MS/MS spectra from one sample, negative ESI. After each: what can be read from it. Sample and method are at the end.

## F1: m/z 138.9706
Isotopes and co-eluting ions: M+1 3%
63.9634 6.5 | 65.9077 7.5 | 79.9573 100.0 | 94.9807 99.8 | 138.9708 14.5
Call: Ion C2H3O5S-, likely [M-H]- of C2H4O5S; structure open. (p = 0.97). RT = 8.3 min CE 57.
Candidates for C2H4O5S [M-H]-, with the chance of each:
Sulfoacetic acid, O=C(O)CS(=O)(=O)O, p=0.42
carboxy methanesulfonate, CS(=O)(=O)OC(=O)O, p=0.07
methoxysulfonylformic acid, COS(=O)(=O)C(=O)O, p=0.06
none of these, p=0.45

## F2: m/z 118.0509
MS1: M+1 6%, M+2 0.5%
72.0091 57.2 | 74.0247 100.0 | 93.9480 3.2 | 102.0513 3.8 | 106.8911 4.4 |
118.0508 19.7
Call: Fragments: 74.0247 C2H4NO2-, 72.0091 C2H2NO2-. Ion C4H8NO3-, likely [M-H]- of C4H9NO3; structure open. (p = 0.94). RT = 8.3 min CE 57.
Candidates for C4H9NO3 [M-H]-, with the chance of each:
2,3-dihydroxybutanamide, CC(O)C(O)C(N)=O, p=0.33
threonine, CC(O)C(N)C(=O)O, p=0.31
O-methylserine, COCC(N)C(=O)O, p=0.15
none of these, p=0.21

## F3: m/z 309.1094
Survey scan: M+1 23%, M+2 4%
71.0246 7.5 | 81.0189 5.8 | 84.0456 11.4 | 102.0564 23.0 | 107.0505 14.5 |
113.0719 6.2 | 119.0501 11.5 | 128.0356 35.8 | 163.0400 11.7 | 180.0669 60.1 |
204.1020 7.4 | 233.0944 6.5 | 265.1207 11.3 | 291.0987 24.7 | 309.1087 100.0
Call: The ion is C14H17N2O6-. Likely class: Carboxylic acids and derivatives. (p = 1.00). RT = 8.3 min CE 57.

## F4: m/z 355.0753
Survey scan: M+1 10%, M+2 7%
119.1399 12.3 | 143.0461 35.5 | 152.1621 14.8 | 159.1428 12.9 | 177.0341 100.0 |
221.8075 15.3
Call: The ion is C10H19N4O6S2-. Likely class: Carboxylic acids and derivatives. Another ion of the same compound would help confirm this. (p = 0.97). RT = 8.3 min CE 57.

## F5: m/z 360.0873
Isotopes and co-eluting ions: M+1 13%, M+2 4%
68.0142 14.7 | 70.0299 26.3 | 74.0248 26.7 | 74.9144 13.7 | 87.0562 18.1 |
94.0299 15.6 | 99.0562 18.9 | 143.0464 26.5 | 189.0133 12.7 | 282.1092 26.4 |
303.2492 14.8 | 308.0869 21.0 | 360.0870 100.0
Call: Ion C13H18N3O7S-, likely [M-H]- of C13H19N3O7S; structure open. Likely class: Carboxylic acids and derivatives. (p = 0.89). RT = 8.4 min CE 57.
Candidates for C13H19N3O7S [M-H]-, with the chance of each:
C=CC(=O)NC(CCC(=O)NC(CS)C(=O)NCC(=O)O)C(=O)O (in silico), p=0.13
O=C(O)CNC(=O)C1CSCCC(=O)NC(C(=O)O)CCC(=O)N1, p=0.09
O=CC=CNC(CCC(=O)NC(CS)C(=O)NCC(=O)O)C(=O)O (in silico), p=0.05
none of these, p=0.73

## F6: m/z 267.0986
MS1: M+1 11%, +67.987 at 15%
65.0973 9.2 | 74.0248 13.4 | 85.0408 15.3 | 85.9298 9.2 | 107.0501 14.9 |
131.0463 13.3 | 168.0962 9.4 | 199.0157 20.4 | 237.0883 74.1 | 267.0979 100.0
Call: Ion C12H15N2O5-, likely [M-H]- of C12H16N2O5; structure open. (p = 0.83). RT = 8.4 min CE 57.
Candidates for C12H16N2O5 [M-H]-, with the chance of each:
Tyrosyl-Serine, NC(Cc1ccc(O)cc1)C(=O)NC(CO)C(=O)O, p=0.22
none of these, p=0.78

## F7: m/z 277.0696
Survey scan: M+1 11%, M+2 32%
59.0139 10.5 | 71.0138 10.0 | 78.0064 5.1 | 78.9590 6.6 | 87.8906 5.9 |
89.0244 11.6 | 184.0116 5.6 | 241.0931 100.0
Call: Ion C8H18ClO8-, likely [M+Cl]- of C8H18O8; structure open. (p = 0.98). RT = 8.5 min CE 57.
Candidates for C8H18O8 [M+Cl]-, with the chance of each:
OCC(O)C(O)C(O)C(O)C(O)C(O)CO, p=0.22
OCC(O)C(O)C(O)(CO)C(O)C(O)CO (in silico), p=0.04
OCC(O)C(O)C(O)C(O)(CO)C(O)CO (in silico), p=0.03
none of these, p=0.71

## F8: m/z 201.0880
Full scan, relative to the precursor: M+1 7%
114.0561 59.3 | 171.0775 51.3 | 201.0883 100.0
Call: Ion C8H13N2O4-, likely [M-H]- of C8H14N2O4; structure open. Likely class: Carboxylic acids and derivatives. (p = 0.91). RT = 8.6 min CE 57.
Candidates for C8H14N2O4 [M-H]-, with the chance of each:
Ser-Pro, NC(CO)C(=O)N1CCCC1C(=O)O, p=0.18
none of these, p=0.82

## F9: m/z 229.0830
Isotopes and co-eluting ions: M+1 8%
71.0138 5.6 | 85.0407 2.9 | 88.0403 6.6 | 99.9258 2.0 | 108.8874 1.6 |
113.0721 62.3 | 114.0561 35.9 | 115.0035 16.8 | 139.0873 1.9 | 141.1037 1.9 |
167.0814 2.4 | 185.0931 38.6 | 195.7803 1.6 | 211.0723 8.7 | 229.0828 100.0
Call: The ion is C9H13N2O5-. (p = 1.00). RT = 8.6 min CE 57.

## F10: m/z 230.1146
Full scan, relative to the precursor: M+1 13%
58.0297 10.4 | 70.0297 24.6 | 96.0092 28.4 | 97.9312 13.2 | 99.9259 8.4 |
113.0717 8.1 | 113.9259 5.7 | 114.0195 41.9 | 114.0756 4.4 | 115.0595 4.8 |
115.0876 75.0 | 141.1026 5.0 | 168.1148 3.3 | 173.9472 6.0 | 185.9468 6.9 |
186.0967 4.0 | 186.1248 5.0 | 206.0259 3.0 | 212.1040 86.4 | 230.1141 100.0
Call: Fragments: 212.1040 C9H14N3O3-, 115.0876 C5H11N2O-, 114.0195 C4H4NO3-, 96.0092 C4H2NO2-. The ion is C9H16N3O4-. Likely class: Carboxylic acids and derivatives. (p = 1.00). RT = 8.6 min CE 57.

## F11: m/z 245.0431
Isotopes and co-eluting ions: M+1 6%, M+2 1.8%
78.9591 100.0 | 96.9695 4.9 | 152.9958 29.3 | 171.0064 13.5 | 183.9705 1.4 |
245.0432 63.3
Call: The ion is C6H14O8P-. (p = 1.00). RT = 8.6 min CE 57.

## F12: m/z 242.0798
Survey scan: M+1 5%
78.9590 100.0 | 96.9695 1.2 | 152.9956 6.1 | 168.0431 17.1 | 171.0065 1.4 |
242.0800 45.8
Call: The ion is C7H17NO6P-. Likely class: Organic phosphoric acids and derivatives. (p = 1.00). RT = 8.6 min CE 57.

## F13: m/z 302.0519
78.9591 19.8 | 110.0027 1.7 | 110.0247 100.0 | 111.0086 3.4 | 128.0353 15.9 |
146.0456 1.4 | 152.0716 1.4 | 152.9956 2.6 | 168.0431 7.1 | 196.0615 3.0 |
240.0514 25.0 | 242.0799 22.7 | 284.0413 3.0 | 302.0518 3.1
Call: Ion C11H12NO9-, likely [M-H]- of C11H13NO9; structure open. Likely class: Carboxylic acids and derivatives. (p = 0.95). RT = 8.6 min CE 57.
Candidates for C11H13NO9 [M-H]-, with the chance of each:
O=C(O)CCC(C(=O)O)N1C(=O)CC(O)(CC(=O)O)C1=O, p=0.12
O=C(O)C=C(CC(=O)NC(CCC(=O)O)C(=O)O)C(=O)O (in silico), p=0.11
none of these, p=0.77

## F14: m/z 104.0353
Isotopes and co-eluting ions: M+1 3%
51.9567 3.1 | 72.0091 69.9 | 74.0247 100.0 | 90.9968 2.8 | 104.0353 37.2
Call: Ion C3H6NO3-, likely [M-H]- of C3H7NO3; structure open. (p = 0.97). RT = 8.6 min CE 57.
Candidates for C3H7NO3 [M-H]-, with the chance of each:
SERINE, NC(CO)C(=O)O, p=0.44
2,3-dihydroxypropanamide, NC(=O)C(O)CO, p=0.13
none of these, p=0.43

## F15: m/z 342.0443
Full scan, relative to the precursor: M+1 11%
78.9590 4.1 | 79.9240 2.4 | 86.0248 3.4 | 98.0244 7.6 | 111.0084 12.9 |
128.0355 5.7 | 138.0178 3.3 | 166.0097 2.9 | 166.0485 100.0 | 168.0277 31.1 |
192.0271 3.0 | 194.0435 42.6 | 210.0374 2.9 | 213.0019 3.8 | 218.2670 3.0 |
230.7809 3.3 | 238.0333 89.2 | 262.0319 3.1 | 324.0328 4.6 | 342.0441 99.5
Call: Ion C11H13NNaO10-, likely [M+Na-2H]- of C11H15NO10; structure open. Likely class: Carboxylic acids and derivatives. Another ion of the same compound would help confirm this. (p = 0.93). RT = 8.6 min CE 57.

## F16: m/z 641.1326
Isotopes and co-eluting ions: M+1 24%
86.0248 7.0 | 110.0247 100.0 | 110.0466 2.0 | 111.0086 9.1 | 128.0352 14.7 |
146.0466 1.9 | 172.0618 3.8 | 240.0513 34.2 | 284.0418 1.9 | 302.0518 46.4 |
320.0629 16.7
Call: Ion C22H29N2O20-, likely [2M-H]- of C11H15NO10; structure open. Likely class: Carboxylic acids and derivatives. Another ion of the same compound would help confirm this. (p = 0.93). RT = 8.7 min CE 57.

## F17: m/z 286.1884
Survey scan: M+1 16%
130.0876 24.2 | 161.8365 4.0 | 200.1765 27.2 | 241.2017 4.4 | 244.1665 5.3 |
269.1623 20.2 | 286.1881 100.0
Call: Ion C12H24N5O3-, likely [M-H]- of C12H25N5O3; structure open. (p = 0.99). RT = 8.7 min CE 57.
Candidates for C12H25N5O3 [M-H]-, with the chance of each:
Arginylleucine, CC(C)CC(NC(=O)C(N)CCCNC(=N)N)C(=O)O, p=0.28
CCC(C)C(NC(=O)C(N)CCCN=C(N)N)C(=O)O, p=0.14
none of these, p=0.58

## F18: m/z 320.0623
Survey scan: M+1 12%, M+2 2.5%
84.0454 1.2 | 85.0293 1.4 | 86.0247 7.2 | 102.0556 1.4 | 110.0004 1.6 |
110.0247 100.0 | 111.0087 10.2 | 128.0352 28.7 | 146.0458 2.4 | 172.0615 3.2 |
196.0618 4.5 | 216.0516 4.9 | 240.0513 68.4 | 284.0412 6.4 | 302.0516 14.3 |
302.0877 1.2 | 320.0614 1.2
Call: Assigned ions: 302.0516 C11H12NO9-, 240.0513 C10H10NO6-, 128.0352 C5H6NO3-, 110.0247 C5H4NO2-. The ion is C11H14NO10-. Likely class: Carboxylic acids and derivatives. (p = 1.00). RT = 8.7 min CE 57.

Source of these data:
Source: Homo sapiens
MS platform: Thermo Q Exactive HF hybrid Orbitrap
Sample: time: 4 days; treatment: mock infection (DMEM only); strain: A549; material: A549 cells; genotype: Human
Title: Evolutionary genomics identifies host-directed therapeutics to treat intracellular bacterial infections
